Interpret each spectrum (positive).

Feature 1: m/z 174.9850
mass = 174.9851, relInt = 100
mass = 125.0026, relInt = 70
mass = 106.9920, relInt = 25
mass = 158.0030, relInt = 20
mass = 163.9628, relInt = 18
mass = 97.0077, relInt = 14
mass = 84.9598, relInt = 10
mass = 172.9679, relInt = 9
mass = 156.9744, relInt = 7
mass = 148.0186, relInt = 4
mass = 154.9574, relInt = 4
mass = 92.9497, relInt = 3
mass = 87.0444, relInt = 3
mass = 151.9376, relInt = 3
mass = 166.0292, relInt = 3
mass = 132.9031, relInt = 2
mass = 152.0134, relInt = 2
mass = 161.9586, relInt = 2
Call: Not annotated. It comes off at 10 s.

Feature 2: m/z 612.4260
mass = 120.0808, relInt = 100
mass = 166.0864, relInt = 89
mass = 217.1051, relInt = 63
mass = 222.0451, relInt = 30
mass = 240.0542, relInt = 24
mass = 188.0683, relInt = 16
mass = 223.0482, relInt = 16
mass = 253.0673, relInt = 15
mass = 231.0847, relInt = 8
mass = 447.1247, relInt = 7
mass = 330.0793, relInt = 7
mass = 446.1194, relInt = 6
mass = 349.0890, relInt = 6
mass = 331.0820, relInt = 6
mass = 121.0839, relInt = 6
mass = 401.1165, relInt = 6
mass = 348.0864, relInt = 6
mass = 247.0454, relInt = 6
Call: No confident match or formula. It comes off at 30 s.

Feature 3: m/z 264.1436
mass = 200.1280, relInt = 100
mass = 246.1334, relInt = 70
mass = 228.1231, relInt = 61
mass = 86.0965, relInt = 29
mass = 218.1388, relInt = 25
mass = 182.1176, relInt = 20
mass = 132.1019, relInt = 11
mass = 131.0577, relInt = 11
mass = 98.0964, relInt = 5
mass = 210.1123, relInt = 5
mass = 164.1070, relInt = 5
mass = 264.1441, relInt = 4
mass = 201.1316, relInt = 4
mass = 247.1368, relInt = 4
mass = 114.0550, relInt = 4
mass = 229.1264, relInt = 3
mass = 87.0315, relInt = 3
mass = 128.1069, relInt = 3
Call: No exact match. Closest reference: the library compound, CC(C)CC(NC(C=O)C(O)C(O)C(O)CO)C(=O)O ([M+H]+ 294.1547), shifted by -30.0106 (-CH2O). Likely C11H21NO6, observed as [M+H]+. Treat the relationship as a lead only. It comes off at 22 s.

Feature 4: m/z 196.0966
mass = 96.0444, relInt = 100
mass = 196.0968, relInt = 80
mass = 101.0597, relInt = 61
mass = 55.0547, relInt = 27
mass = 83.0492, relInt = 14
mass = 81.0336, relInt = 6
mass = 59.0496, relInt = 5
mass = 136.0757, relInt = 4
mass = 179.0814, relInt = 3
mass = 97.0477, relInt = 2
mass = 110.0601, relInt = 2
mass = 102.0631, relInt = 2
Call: Ion formula C10H14NO3+; adduct and structure open. It comes off at 24 s.

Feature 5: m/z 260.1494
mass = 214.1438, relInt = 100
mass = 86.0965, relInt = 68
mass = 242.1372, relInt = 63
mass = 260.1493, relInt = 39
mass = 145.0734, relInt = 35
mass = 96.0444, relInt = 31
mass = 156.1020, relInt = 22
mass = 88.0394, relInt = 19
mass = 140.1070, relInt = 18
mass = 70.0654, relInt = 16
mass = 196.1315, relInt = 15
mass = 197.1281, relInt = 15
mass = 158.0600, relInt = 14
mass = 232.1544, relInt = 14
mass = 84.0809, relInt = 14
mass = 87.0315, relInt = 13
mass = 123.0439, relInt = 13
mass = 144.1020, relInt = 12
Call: Ion formula C12H22NO5+; adduct and structure open. Class: Carboxylic acids and derivatives. It comes off at 30 s.

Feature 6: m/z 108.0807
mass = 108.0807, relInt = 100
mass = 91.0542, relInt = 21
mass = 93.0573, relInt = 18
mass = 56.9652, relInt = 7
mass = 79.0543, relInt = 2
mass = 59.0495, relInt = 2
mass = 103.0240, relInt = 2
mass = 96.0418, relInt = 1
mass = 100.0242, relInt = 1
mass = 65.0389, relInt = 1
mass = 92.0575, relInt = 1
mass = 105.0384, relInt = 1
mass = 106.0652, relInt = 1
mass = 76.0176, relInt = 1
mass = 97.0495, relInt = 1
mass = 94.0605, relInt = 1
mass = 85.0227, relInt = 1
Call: C7H10N+; most likely C7H9N as [M+H]+. No structure assigned. It comes off at 34 s.
Structure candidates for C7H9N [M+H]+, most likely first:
- 4-Methylaniline, Cc1ccc(N)cc1: 0.19
- o-Toluidine, Cc1ccccc1N: 0.15
- something else: 0.66

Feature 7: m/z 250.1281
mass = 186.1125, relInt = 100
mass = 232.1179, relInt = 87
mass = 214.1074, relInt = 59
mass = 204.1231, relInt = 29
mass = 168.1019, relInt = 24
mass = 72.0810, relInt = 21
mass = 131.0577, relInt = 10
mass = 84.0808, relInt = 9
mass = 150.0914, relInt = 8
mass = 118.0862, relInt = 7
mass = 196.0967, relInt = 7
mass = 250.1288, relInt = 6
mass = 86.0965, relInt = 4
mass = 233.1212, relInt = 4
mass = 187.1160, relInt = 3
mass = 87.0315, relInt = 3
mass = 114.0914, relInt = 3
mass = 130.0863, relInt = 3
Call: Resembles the [M+H]+ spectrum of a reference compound (CC(C)CC(NC(C=O)C(O)C(O)C(O)CO)C(=O)O, m/z 294.1547); the precursor differs by -C2H4O. Likely C10H19NO6, observed as [M+H]+. The link is tentative. It comes off at 21 s.

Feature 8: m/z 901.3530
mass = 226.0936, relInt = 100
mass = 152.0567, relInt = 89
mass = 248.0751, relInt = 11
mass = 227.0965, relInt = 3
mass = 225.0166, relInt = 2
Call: Unknown. It comes off at 24 s.

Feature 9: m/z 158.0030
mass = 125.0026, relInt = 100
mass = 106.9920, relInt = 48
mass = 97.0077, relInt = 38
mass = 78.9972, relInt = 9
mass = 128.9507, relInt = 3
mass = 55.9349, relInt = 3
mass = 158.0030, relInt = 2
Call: Not annotated. It comes off at 4 s.

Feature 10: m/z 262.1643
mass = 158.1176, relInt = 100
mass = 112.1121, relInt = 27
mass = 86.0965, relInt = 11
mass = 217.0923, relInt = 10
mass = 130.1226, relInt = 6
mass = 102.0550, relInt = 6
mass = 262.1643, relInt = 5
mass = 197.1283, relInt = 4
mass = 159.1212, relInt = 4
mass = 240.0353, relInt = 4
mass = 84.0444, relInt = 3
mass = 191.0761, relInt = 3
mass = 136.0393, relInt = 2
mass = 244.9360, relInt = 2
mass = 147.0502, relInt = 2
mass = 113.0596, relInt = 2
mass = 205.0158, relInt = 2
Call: C12H24NO5+; most likely C12H23NO5 as [M+H]+. No structure assigned. It comes off at 34 s.

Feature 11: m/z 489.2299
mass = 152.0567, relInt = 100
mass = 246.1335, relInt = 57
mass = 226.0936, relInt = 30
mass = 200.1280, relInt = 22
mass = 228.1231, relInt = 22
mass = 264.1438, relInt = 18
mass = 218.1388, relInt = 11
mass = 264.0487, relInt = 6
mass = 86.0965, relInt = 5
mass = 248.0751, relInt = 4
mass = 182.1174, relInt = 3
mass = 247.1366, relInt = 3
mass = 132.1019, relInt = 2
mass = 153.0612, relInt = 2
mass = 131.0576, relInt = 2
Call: Not annotated. It comes off at 24 s.

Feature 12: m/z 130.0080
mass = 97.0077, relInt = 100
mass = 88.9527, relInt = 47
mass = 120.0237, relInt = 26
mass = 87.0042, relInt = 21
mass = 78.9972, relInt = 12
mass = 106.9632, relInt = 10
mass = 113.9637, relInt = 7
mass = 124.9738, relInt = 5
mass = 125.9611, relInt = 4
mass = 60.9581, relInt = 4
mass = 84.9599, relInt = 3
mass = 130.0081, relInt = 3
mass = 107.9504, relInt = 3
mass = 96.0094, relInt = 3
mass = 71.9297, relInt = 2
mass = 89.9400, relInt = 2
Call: No confident match or formula. It comes off at 5 s.

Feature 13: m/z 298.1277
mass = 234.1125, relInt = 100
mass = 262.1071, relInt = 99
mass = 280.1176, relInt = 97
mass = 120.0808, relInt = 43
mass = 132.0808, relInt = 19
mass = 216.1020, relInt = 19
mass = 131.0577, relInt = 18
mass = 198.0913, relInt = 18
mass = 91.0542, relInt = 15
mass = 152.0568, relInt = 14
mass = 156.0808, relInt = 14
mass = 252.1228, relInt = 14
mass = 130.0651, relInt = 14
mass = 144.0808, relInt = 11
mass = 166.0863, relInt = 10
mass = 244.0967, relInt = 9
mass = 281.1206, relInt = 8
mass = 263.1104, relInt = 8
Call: Assigned ions: 262.1071 C14H16NO4+, 234.1125 C13H16NO3+. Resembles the [M+H]+ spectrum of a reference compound (O=CC(NC(Cc1ccccc1)C(=O)O)C(O)C(O)C(O)CO, m/z 328.1391); the precursor differs by -CH2O. Likely C14H19NO6, observed as [M+H]+. Treat the relationship as a lead only. It comes off at 30 s.

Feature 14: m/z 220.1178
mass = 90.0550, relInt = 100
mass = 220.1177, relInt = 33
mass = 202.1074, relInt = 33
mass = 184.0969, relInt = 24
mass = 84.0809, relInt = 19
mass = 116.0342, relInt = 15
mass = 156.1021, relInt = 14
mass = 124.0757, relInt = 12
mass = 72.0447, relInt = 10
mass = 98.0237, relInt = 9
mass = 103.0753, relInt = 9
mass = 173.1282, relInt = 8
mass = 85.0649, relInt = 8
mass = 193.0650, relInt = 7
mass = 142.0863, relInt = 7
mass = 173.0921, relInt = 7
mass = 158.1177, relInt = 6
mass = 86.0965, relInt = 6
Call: [M+H]+ of C9H17NO5. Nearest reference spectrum pantothenic acid, CC(C)(CO)C(O)C(=O)NCCC(=O)O; the fit is partial, so an isomer is as likely. It comes off at 31 s.

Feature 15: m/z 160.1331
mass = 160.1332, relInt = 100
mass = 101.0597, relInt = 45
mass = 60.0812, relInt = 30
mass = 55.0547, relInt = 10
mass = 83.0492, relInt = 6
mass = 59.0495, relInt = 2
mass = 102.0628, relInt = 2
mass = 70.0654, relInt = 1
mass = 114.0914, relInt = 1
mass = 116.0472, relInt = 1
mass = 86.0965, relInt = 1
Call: Ion formula C8H18NO2+; adduct and structure open. It comes off at 20 s.

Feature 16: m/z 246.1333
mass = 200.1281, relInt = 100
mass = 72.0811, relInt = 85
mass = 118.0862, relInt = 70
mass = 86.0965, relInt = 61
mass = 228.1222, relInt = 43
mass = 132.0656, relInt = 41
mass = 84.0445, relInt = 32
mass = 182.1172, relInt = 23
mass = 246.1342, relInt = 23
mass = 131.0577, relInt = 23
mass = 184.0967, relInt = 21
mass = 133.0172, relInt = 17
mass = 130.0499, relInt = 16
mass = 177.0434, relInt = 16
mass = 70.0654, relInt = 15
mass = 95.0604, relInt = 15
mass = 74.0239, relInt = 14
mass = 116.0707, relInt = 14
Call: Assigned ions: 228.1222 C11H18NO4+, 200.1281 C10H18NO3+, 132.0656 C5H10NO3+, 118.0862 C5H12NO2+, 86.0965 C5H12N+, 72.0811 C4H10N+. Ion formula C11H20NO5+; adduct and structure open. It comes off at 27 s.

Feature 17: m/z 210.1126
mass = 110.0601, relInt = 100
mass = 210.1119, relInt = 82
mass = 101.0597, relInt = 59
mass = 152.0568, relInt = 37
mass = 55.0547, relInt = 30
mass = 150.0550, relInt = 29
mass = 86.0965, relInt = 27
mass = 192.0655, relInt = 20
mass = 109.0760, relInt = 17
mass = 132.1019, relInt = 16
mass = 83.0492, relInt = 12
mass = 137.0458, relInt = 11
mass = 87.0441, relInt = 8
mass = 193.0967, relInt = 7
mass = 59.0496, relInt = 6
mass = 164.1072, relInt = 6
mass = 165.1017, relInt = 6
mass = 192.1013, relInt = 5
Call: Ion formula C11H16NO3+; adduct and structure open. It comes off at 23 s.

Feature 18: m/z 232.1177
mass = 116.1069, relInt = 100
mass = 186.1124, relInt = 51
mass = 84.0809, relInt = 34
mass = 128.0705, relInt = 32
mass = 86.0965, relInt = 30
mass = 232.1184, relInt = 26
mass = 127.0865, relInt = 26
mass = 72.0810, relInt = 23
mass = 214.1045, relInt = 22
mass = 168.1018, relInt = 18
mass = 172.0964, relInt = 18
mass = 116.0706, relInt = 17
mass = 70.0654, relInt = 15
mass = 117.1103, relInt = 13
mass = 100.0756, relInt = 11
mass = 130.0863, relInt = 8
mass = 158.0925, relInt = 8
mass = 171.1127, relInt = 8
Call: Ion formula C10H18NO5+; adduct and structure open. It comes off at 21 s.

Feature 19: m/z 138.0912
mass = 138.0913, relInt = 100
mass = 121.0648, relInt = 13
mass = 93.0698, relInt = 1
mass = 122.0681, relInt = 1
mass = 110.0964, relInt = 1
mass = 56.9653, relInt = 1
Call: Ion formula C8H12NO+; adduct and structure open. It comes off at 28 s.

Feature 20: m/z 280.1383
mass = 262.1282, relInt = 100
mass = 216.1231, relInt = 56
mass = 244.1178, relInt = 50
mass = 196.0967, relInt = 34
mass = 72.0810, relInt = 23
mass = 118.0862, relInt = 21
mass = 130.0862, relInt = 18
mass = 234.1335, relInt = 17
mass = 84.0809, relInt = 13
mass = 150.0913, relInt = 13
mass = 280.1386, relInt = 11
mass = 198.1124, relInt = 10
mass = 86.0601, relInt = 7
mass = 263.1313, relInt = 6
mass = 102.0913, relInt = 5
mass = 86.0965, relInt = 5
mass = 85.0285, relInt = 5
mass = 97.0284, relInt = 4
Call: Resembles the [M+H]+ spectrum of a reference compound (CC(C)(C)C(N)C(=O)OCC(=O)C(O)C(O)C(O)CO, m/z 294.1547); the precursor differs by -CH2. That gives C11H21NO7 ([M+H]+). Treat the relationship as a lead only. It comes off at 21 s.

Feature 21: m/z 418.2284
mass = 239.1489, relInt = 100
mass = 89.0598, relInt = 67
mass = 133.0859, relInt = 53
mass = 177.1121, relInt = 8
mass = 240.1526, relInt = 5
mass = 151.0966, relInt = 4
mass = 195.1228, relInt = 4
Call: Fragment formulas: 239.1489 C10H23O6+, 177.1121 C8H17O4+, 151.0966 C6H15O4+, 89.0598 C4H9O2+. C16H36NO11+; most likely C16H32O11 as [M+NH4]+. No structure assigned. It comes off at 36 s.
Structure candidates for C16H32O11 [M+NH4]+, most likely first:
- OCCOCCOCCOCCOCCOC1OC(CO)C(O)C(O)C1O (in silico): 0.20
- something else: 0.80

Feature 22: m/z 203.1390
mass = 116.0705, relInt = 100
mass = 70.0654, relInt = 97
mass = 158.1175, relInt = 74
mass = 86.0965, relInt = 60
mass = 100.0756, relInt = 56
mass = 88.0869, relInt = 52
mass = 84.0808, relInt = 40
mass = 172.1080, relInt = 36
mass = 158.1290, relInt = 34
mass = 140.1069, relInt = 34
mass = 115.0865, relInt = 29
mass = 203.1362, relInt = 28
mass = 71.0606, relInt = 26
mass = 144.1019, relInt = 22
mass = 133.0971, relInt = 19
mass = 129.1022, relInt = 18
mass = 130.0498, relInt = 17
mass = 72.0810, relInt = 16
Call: C9H19N2O3+; most likely C9H18N2O3 as [M+H]+. No structure assigned. It comes off at 23 s.

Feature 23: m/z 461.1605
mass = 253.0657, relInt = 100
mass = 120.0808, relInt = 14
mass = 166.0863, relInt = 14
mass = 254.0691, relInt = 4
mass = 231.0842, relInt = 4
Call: Not annotated. It comes off at 28 s.

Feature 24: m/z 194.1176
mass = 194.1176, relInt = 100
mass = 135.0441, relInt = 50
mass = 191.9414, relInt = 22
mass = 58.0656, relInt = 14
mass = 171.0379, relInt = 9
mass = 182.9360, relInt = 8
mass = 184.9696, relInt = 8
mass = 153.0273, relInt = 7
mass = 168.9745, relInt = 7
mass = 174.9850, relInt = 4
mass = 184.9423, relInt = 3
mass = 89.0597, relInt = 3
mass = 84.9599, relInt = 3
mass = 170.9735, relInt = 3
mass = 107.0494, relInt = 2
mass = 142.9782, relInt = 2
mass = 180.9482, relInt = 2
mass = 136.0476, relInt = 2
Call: Ion formula C11H16NO2+; adduct and structure open. It comes off at 3 s.
Structure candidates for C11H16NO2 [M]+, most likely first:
- (4-carboxyphenyl)methyl-trimethylazanium, C[N+](C)(C)Cc1ccc(C(=O)O)cc1: 0.28
- something else: 0.72

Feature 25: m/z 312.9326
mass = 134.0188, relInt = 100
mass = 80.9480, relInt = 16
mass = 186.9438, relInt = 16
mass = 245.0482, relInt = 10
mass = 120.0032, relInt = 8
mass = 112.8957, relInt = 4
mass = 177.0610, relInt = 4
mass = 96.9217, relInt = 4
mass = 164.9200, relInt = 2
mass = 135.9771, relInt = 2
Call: Unassigned. It comes off at 15 s.

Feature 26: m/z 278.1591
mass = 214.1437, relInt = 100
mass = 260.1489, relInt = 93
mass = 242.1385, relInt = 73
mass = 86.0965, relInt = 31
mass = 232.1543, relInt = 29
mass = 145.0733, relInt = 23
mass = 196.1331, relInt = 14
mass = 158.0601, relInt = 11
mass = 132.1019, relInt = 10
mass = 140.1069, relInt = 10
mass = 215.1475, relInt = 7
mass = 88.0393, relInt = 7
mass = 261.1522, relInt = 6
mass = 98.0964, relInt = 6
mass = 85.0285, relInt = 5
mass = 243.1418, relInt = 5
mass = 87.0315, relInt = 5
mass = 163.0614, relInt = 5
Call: Main product ions: 260.1489 C12H22NO5+, 242.1385 C12H20NO4+, 214.1437 C11H20NO3+. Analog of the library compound (CC(C)CC(NC(C=O)C(O)C(O)C(O)CO)C(=O)O); mass difference -15.9949, -O. Ion C12H24NO6+, neutral C12H23NO6. The scaffold is a hypothesis. It comes off at 27 s.

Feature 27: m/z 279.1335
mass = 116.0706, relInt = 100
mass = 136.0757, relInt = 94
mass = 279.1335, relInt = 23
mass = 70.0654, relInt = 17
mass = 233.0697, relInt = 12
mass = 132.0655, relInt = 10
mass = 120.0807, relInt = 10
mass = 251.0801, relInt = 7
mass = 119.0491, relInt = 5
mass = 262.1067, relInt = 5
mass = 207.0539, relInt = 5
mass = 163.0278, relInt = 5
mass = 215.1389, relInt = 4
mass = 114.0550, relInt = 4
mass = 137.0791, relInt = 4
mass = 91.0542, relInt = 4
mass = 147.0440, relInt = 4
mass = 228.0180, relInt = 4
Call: Marker ions: 136.0757 tyrosine immonium, 120.0807 phenylalanine immonium, 70.0654 pyrrolinium (proline/pyrrolidine immonium). [M+H]+, C14H18N2O4, NC(Cc1ccc(O)cc1)C(=O)N1CCCC1C(=O)O, tyrosyl-proline [level 2]. It comes off at 36 s.

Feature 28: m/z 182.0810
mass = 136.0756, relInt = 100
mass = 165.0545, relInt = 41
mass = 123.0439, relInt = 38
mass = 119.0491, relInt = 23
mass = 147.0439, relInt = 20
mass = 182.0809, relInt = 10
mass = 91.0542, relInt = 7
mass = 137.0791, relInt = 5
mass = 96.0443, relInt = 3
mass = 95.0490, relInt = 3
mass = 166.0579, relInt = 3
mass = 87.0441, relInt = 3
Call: C9H11NO3, seen as [M+H]+. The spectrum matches Tyrosine, NC(Cc1ccc(O)cc1)C(=O)O (MSI level 2). It comes off at 20 s.

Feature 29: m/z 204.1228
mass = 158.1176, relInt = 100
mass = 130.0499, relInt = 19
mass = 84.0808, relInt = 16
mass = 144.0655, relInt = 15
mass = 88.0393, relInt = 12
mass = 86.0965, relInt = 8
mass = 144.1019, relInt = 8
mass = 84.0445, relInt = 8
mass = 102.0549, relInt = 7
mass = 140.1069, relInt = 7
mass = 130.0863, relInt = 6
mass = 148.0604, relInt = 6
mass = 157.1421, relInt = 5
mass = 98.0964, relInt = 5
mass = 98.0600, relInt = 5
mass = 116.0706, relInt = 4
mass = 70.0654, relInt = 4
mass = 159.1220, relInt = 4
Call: Ion formula C9H18NO4+; adduct and structure open. It comes off at 26 s.

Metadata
Source: Homo sapiens
Mass spectrometer: Q Exactive
Study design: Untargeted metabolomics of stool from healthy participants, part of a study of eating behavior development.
Sample: clinical group: healthy; extract: ethanol-water (9:1); method: C18 RP-UHPLC, Q Exactive, positive mode; material: stool
Project: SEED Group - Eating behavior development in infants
Tags: Metabolomics
